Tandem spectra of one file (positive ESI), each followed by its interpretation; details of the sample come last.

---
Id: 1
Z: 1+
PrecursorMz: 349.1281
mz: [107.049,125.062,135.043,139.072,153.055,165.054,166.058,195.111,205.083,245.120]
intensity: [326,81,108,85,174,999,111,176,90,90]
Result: Likely formula C18H20O7 ([M+H]+, ion C18H21O7+). Retention time: 2.6 min.
Structure candidates, most likely first: COC1(C)C(O)C(=O)C(C)=C2Oc3c(C)c(O)cc(C)c3C(=O)OC21 as [M+H]+ 6% | Roseopurpurin A, COC1(C)C(O)C(O)=C(C)C(=O)C1Oc1c(C)c(O)cc(C)c1C(=O)O as [M+H-H2O]+ 5% | Roseopurpurin C, COC1(C)C(O)C(=O)C(C)=C2OC(=O)c3c(C)cc(O)c(C)c3OC21 as [M+H]+ 5% | something else 84%
Annotated peaks: 165.054 C9H9O3+ | 153.055 C8H9O3+ | 135.043 C8H7O2+ | 107.049 C7H7O+

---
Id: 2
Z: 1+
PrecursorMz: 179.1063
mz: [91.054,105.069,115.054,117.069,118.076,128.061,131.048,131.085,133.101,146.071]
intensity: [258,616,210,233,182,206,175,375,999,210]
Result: The ion is C11H15O2+. Retention time: 2.8 min.
Annotated peaks: 133.101 C10H13+ | 131.085 C10H11+ | 131.048 C9H7O+ | 117.069 C9H9+ | 115.054 C9H7+ | 105.069 C8H9+ | 91.054 C7H7+

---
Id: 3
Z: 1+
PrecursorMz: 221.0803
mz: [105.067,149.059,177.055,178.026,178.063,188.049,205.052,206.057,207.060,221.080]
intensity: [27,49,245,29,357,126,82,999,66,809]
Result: C12H12O4, [M+H]+: Eugenitin or an isomer (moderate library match). COc1cc2oc(C)cc(=O)c2c(O)c1C. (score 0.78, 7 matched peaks). Retention time: 0.7 min.
Annotated peaks: 221.080 C12H13O4+ precursor | 177.055 C10H9O3+ | 149.059 C9H9O2+

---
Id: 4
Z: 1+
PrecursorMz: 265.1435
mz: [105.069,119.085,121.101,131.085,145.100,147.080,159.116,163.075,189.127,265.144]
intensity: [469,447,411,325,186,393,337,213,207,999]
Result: The ion is C15H21O4+. Retention time: 2.7 min.
Annotated peaks: 265.144 C15H21O4+ precursor | 189.127 C13H17O+ | 163.075 C10H11O2+ | 159.116 C12H15+ | 147.080 C10H11O+ | 145.100 C11H13+ | 131.085 C10H11+ | 121.101 C9H13+ | 119.085 C9H11+ | 105.069 C8H9+

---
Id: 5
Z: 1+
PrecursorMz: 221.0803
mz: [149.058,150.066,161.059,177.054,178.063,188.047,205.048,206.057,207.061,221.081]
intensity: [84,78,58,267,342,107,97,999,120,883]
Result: C12H12O4, [M+H]+: Eugenitin or an isomer (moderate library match). COc1cc2oc(C)cc(=O)c2c(O)c1C. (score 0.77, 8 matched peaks). Retention time: 0.7 min.
Annotated peaks: 221.081 C12H13O4+ precursor | 205.048 C11H9O4+ | 177.054 C10H9O3+ | 161.059 C10H9O2+ | 149.058 C9H9O2+

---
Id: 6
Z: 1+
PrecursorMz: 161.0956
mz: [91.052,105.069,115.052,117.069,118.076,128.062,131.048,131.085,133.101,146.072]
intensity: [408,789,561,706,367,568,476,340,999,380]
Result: The ion is C11H13O+. May be an in-source fragment. Retention time: 2.8 min.
Annotated peaks: 133.101 C10H13+ | 131.085 C10H11+ | 131.048 C9H7O+ | 117.069 C9H9+ | 105.069 C8H9+

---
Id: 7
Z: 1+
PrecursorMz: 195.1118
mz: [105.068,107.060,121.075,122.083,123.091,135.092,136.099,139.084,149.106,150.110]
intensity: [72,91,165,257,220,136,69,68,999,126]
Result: The ion is C10H15N2O2+. Likely class: Diazines. Retention time: 2.6 min.
Annotated peaks: 149.106 C9H13N2+ | 135.092 C8H11N2+ | 121.075 C7H9N2+ | 107.060 C6H7N2+

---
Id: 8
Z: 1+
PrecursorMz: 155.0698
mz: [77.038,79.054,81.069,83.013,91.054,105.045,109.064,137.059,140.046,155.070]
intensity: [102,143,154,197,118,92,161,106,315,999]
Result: Likely formula C8H10O3 ([M+H]+, ion C8H11O3+). Retention time: 2.6 min.
Structure candidates for C8H10O3 [M+H]+, most likely first: Terrein, CCCC1CC(=O)C(=O)C1=O 6% | Marilactone, CCc1cc(O)c(C)c(=O)o1 4% | something else 90%
Annotated peaks: 155.070 C8H11O3+ precursor | 137.059 C8H9O2+ | 109.064 C7H9O+ | 91.054 C7H7+ | 83.013 C4H3O2+ | 81.069 C6H9+ | 79.054 C6H7+ | 77.038 C6H5+

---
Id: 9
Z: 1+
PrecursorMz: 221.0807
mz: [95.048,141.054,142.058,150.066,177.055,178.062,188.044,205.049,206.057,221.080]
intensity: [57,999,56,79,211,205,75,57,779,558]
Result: The ion is C12H13O4+. Retention time: 1.4 min.
Annotated peaks: 221.080 C12H13O4+ precursor | 205.049 C11H9O4+ | 177.055 C10H9O3+ | 141.054 C7H9O3+ | 95.048 C6H7O+

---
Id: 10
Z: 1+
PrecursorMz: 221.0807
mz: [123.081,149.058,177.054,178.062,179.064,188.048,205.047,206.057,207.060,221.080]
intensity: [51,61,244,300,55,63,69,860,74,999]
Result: [M+H]+ of C12H12O4. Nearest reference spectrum Eugenitin, COc1cc2oc(C)cc(=O)c2c(O)c1C; the fit is partial, so an isomer is as likely. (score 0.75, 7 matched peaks). Retention time: 2.0 min.
Annotated peaks: 221.080 C12H13O4+ precursor | 177.054 C10H9O3+ | 149.058 C9H9O2+

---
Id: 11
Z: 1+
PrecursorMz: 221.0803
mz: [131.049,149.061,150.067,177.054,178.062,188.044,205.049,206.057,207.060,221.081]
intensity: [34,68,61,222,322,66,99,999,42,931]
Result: Level 3: C12H12O4 | [M+H]+ | Eugenitin or isomer | COc1cc2oc(C)cc(=O)c2c(O)c1C. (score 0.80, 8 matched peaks). Retention time: 0.1 min.
Annotated peaks: 221.081 C12H13O4+ precursor | 205.049 C11H9O4+ | 177.054 C10H9O3+

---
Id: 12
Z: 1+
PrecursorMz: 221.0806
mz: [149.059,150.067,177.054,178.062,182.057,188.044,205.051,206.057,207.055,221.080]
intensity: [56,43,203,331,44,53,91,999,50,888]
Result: C12H12O4, [M+H]+: Eugenitin or an isomer (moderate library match). COc1cc2oc(C)cc(=O)c2c(O)c1C. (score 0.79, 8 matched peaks). Retention time: 0.1 min.
Annotated peaks: 221.080 C12H13O4+ precursor | 177.054 C10H9O3+ | 149.059 C9H9O2+

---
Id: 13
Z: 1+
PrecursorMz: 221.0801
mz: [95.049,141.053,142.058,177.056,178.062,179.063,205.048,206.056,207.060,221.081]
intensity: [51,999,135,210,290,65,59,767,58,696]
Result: The ion is C12H13O4+. Likely class: Benzopyrans. Retention time: 1.4 min.
Annotated peaks: 221.081 C12H13O4+ precursor | 205.048 C11H9O4+ | 177.056 C10H9O3+ | 141.053 C7H9O3+ | 95.049 C6H7O+

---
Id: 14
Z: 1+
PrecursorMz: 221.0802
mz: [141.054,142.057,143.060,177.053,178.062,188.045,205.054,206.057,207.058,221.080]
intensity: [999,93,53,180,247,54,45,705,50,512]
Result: The ion is C12H13O4+. Likely class: Benzopyrans. Retention time: 1.5 min.
Annotated peaks: 221.080 C12H13O4+ precursor | 177.053 C10H9O3+ | 141.054 C7H9O3+

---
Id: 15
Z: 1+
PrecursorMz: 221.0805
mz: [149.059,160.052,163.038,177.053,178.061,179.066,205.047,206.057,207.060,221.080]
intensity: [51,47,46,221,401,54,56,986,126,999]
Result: [M+H]+ of C12H12O4. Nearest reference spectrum Eugenitin, COc1cc2oc(C)cc(=O)c2c(O)c1C; the fit is partial, so an isomer is as likely. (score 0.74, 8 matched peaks). Retention time: 0.1 min.
Annotated peaks: 221.080 C12H13O4+ precursor | 177.053 C10H9O3+ | 149.059 C9H9O2+

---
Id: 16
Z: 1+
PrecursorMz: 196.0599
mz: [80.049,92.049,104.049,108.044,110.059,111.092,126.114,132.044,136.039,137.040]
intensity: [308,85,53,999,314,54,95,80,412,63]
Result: Likely formula C9H9NO4 ([M+H]+, ion C9H10NO4+). Retention time: 1.4 min.
Annotated peaks: 136.039 C7H6NO2+ | 132.044 C8H6NO+ | 110.059 C6H8NO+ | 108.044 C6H6NO+ | 104.049 C7H6N+ | 92.049 C6H6N+ | 80.049 C5H6N+

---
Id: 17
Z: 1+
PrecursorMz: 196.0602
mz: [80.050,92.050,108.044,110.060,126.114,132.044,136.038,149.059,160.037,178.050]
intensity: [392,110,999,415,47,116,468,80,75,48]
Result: Likely formula C9H9NO4 ([M+H]+, ion C9H10NO4+). Retention time: 1.5 min.
Annotated peaks: 178.050 C9H8NO3+ | 136.038 C7H6NO2+ | 132.044 C8H6NO+ | 110.060 C6H8NO+ | 108.044 C6H6NO+ | 92.050 C6H6N+ | 80.050 C5H6N+

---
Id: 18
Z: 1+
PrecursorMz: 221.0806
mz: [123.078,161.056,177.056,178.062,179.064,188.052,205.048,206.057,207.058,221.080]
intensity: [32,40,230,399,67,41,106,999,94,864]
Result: Level 3: C12H12O4 | [M+H]+ | Eugenitin or isomer | COc1cc2oc(C)cc(=O)c2c(O)c1C Alternative with the same formula: 5,7-Dimethoxy-4-methylcoumarin (COc1cc(OC)c2c(C)cc(=O)oc2c1). (Organoheterocyclic compounds / Benzopyrans). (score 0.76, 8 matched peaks). Retention time: 2.1 min.
Annotated peaks: 221.080 C12H13O4+ precursor | 205.048 C11H9O4+ | 177.056 C10H9O3+

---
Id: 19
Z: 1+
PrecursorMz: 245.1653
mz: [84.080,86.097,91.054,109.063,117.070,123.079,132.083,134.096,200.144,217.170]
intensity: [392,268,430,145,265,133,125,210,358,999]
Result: Likely formula C15H20N2O ([M+H]+, ion C15H21N2O+). Likely class: Carboxylic acids and derivatives. Retention time: 2.3 min.
Structure candidates for C15H20N2O [M+H]+, most likely first: Verruculotoxin, OC1=NC(Cc2ccccc2)CN2CCCCC12 36% | something else 64%
Annotated peaks: 217.170 C14H21N2+ | 200.144 C14H18N+ | 134.096 C9H12N+ | 117.070 C9H9+ | 109.063 C7H9O+ | 91.054 C7H7+ | 86.097 C5H12N+ | 84.080 C5H10N+

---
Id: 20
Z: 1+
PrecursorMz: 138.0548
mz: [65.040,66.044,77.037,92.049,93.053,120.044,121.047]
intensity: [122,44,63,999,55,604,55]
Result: [M+H]+ of 2-Aminobenzoic acid (C7H7NO2); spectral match. Nc1ccccc1C(=O)O Ambiguous: 2-Pyridylacetic acid (O=C(O)Cc1ccccn1) fits too. Compound class: Benzenoids > Benzene and substituted derivatives. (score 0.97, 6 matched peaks). Retention time: 2.0 min.
Annotated peaks: 120.044 C7H6NO+ | 92.049 C6H6N+ | 65.040 C5H5+

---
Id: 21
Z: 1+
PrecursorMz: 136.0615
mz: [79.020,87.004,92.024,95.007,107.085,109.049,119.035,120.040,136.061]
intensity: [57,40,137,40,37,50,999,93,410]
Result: The ion is C5H6N5+. Likely class: Imidazopyrimidines. Retention time: 0.3 min.
Annotated peaks: 136.061 C5H6N5+ precursor | 119.035 C5H3N4+ | 92.024 C4H2N3+

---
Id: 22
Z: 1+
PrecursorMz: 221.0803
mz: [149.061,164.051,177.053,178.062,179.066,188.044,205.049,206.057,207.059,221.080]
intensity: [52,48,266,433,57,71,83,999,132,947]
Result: Tentative: Eugenitin (C12H12O4, [M+H]+), COc1cc2oc(C)cc(=O)c2c(O)c1C, or a close isomer. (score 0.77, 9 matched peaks). Retention time: 2.0 min.
Annotated peaks: 221.080 C12H13O4+ precursor | 205.049 C11H9O4+ | 177.053 C10H9O3+

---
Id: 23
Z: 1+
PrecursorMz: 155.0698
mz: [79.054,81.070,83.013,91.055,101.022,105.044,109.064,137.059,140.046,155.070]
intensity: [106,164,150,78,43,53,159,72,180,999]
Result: Likely formula C8H10O3 ([M+H]+, ion C8H11O3+). Retention time: 2.5 min.
Structure candidates for C8H10O3 [M+H]+, most likely first: Terrein, CCCC1CC(=O)C(=O)C1=O 6% | Marilactone, CCc1cc(O)c(C)c(=O)o1 4% | something else 90%
Annotated peaks: 155.070 C8H11O3+ precursor | 137.059 C8H9O2+ | 109.064 C7H9O+ | 101.022 C4H5O3+ | 91.055 C7H7+ | 83.013 C4H3O2+ | 81.070 C6H9+ | 79.054 C6H7+

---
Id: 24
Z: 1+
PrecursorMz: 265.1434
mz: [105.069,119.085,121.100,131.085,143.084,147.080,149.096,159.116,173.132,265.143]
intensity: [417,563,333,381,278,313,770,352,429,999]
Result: The ion is C15H21O4+. Retention time: 2.6 min.
Annotated peaks: 265.143 C15H21O4+ precursor | 159.116 C12H15+ | 149.096 C10H13O+ | 147.080 C10H11O+ | 143.084 C11H11+ | 131.085 C10H11+ | 121.100 C9H13+ | 119.085 C9H11+ | 105.069 C8H9+

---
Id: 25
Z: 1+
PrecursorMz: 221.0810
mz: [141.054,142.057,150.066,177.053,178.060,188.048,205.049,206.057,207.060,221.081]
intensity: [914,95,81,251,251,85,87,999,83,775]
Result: Likely formula C12H12O4 ([M+H]+, ion C12H13O4+). Retention time: 1.5 min.
Annotated peaks: 221.081 C12H13O4+ precursor | 205.049 C11H9O4+ | 177.053 C10H9O3+ | 141.054 C7H9O3+

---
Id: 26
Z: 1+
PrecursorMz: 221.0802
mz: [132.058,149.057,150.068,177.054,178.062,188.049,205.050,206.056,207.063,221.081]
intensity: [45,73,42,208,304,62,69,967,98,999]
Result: Level 3: C12H12O4 | [M+H]+ | Eugenitin or isomer | COc1cc2oc(C)cc(=O)c2c(O)c1C. Class: Organoheterocyclic compounds > Benzopyrans. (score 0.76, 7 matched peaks). Retention time: 0.7 min.
Annotated peaks: 221.081 C12H13O4+ precursor | 205.050 C11H9O4+ | 177.054 C10H9O3+

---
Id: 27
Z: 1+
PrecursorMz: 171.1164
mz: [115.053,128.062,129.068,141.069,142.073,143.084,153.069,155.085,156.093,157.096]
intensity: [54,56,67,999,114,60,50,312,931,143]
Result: The ion is C13H15+. Retention time: 2.7 min.
Annotated peaks: 155.085 C12H11+ | 141.069 C11H9+ | 115.053 C9H7+

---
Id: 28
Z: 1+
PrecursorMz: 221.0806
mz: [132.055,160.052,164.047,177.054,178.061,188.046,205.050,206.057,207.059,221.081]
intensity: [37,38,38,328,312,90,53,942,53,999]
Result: Level 3: C12H12O4 | [M+H]+ | Eugenitin or isomer | COc1cc2oc(C)cc(=O)c2c(O)c1C. Compound class: Benzopyrans. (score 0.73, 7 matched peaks). Retention time: 0.8 min.
Annotated peaks: 221.081 C12H13O4+ precursor | 205.050 C11H9O4+ | 177.054 C10H9O3+

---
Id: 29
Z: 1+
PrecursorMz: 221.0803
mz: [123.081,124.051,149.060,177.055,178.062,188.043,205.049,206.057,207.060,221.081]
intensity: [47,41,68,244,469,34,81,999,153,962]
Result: Tentative: Eugenitin (C12H12O4, [M+H]+), COc1cc2oc(C)cc(=O)c2c(O)c1C, or a close isomer. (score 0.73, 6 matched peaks). Retention time: 2.0 min.
Annotated peaks: 221.081 C12H13O4+ precursor | 205.049 C11H9O4+ | 177.055 C10H9O3+ | 149.060 C9H9O2+

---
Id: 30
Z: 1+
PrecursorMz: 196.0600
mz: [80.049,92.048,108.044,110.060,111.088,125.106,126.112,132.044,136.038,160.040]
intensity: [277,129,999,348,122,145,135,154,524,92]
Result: Likely formula C9H9NO4 ([M+H]+, ion C9H10NO4+). Retention time: 1.4 min.
Annotated peaks: 160.040 C9H6NO2+ | 136.038 C7H6NO2+ | 132.044 C8H6NO+ | 110.060 C6H8NO+ | 108.044 C6H6NO+ | 92.048 C6H6N+ | 80.049 C5H6N+

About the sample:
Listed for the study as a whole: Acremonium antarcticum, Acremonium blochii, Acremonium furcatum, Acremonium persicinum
Instrument: impact HD
Preparation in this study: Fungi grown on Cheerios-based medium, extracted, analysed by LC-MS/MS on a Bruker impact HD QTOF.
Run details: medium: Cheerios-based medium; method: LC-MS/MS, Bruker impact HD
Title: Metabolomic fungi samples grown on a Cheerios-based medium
